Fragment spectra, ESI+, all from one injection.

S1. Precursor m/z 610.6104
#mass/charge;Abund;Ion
221.0840;0.02;
252.2676;0.04;C17H34N+
264.2678;0.03;
265.2513;0.02;
270.2784;0.06;C17H36NO+
282.2784;0.69;C18H36NO+
285.0088;0.03;
286.2730;0.03;
300.2890;1.00;C18H38NO2+
354.3721;0.61;C23H48NO+
355.0689;0.10;
574.5901;0.02;
592.6006;0.10;C39H78NO2+ (loss of H2O)
610.6119;0.60;C39H80NO3+ (precursor)
Interpretation: Lipid Cer 39:0;O2 (C39H79NO3, [M+H]+); chains and positions are not fixed. It comes off at 3995 s.

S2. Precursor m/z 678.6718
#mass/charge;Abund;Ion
95.0854;0.05;C7H11+
97.1011;0.03;
109.1010;0.04;C8H13+
266.2838;0.17;C18H36N+
284.2943;0.32;C18H38NO+
292.2993;0.04;
294.3151;0.10;C20H40N+
302.3048;0.05;C18H40NO2+
310.3100;0.03;
312.3255;0.19;C20H42NO+
328.3204;0.04;
330.3360;0.02;
642.6531;0.09;C44H84NO+ (loss of 2 H2O)
660.6640;1.00;C44H86NO2+ (loss of H2O)
Interpretation: C44H88NO3+; most likely C44H87NO3 as [M+H]+. No structure assigned. Likely class: Sphingolipids. It comes off at 3996 s.

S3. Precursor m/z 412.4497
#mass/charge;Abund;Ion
268.2993;0.02;
282.3150;0.65;C19H40N+ (loss of C8H18O)
283.3229;0.03;
284.3308;0.32;C19H42N+ (loss of C8H16O)
300.3254;1.00;C19H42NO+ (loss of C8H16)
368.4242;0.03;
412.4502;0.27;C27H58NO+ (precursor)
Interpretation: C27H58NO+; most likely C27H58NO as [M]+. No structure assigned. Likely class: Organonitrogen compounds. It comes off at 4037 s.

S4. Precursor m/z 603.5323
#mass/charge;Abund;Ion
93.0699;0.10;C7H9+
95.0855;0.51;C7H11+
97.1011;0.30;C7H13+
107.0855;0.11;C8H11+
109.1011;0.37;C8H13+
111.1168;0.18;C8H15+
121.1011;0.36;C9H13+
123.1167;0.17;C9H15+
135.1167;0.38;C10H15+
149.1323;0.19;C11H17+
163.1479;0.09;C12H19+
247.2418;0.18;C18H31+
265.2522;0.44;C18H33O+
603.5345;1.00;C39H71O4+ (precursor)
Interpretation: The ion is C39H71O4+. It comes off at 4038 s.

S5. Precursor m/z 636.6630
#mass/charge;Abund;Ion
95.0855;0.10;C7H11+
97.1011;0.13;C7H13+
109.1010;0.08;C8H13+
111.1167;0.08;C8H15+
268.2996;1.00;C18H38N+
284.2943;0.09;C18H38NO+
296.2945;0.26;C19H38NO+
296.3308;0.07;C20H42N+
308.3304;0.08;C21H42N+
324.3267;0.07;C21H42NO+
340.3576;0.13;C22H46NO+
352.3573;0.38;C23H46NO+
368.3880;0.34;C24H50NO+
618.6536;0.47;C42H84NO+ (loss of H2O)
Interpretation: C42H86NO2+; most likely C42H85NO2 as [M+H]+. No structure assigned. It comes off at 4047 s.
Candidates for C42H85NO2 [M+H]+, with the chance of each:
  0.12 N-[(2S,3R)-3-hydroxyoctadecan-2-yl]tetracosanamide, CCCCCCCCCCCCCCCCCCCCCCCC(=O)NC(C)C(O)CCCCCCCCCCCCCCC
  0.05 CCCCCCCCCCCCCCCCCCCCCCCC(=O)NCCC(O)CCCCCCCCCCCCCCC (in silico)
  0.03 N-(1-hydroxyoctadecan-2-yl)tetracosanamide, CCCCCCCCCCCCCCCCCCCCCCCC(=O)NC(CO)CCCCCCCCCCCCCCCC
  0.80 something else

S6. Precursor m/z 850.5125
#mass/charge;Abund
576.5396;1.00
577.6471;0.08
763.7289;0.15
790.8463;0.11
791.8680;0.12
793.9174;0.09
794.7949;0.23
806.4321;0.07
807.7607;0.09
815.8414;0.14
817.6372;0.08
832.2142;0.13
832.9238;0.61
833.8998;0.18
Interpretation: Unassigned. It comes off at 4079 s.

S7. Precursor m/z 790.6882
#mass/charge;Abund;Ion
95.0854;0.47;C7H11+
109.1010;0.35;C8H13+
121.1010;0.32;C9H13+
123.1165;0.17;C9H15+
135.1165;0.31;C10H15+
184.0729;0.40;
237.2207;0.23;C16H29O+
311.2574;0.20;C19H35O3+
491.4083;0.34;C31H55O4+
493.4238;0.79;C31H57O4+
519.4397;1.00;C33H59O4+
545.4547;0.24;C35H61O4+
547.4709;0.56;C35H63O4+
573.4859;0.33;C37H65O4+
Interpretation: triacylglycerol; TG 46:3; C49H88O6; [M+NH4]+. It comes off at 4100 s.

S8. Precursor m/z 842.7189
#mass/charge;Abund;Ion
95.0853;0.39;C7H11+
97.1009;0.16;C7H13+
107.0854;0.15;C8H11+
109.1009;0.24;C8H13+
121.1009;0.31;C9H13+
123.1164;0.18;C9H15+
135.1164;0.30;C10H15+
184.0728;0.30;
237.2206;0.18;C16H29O+
311.2570;0.23;C19H35O3+
545.4542;0.51;C35H61O4+
547.4709;0.20;C35H63O4+
571.4700;0.45;C37H63O4+
573.4862;1.00;C37H65O4+
Interpretation: Level 3: TG 50:5 | C53H92O6 | [M+NH4]+. Sum composition; the individual chains are not resolved. It comes off at 4144 s.

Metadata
Organism: Homo sapiens
MS platform: LTQ Orbitrap Velos
Run details: extract: MPLEx chloroform/methanol, organic phase; treatment: mock infection; material: primary human airway epithelial cells; method: lipidomics, positive mode, LTQ Orbitrap Velos, HSS T3 column; time: 48 h
Dataset: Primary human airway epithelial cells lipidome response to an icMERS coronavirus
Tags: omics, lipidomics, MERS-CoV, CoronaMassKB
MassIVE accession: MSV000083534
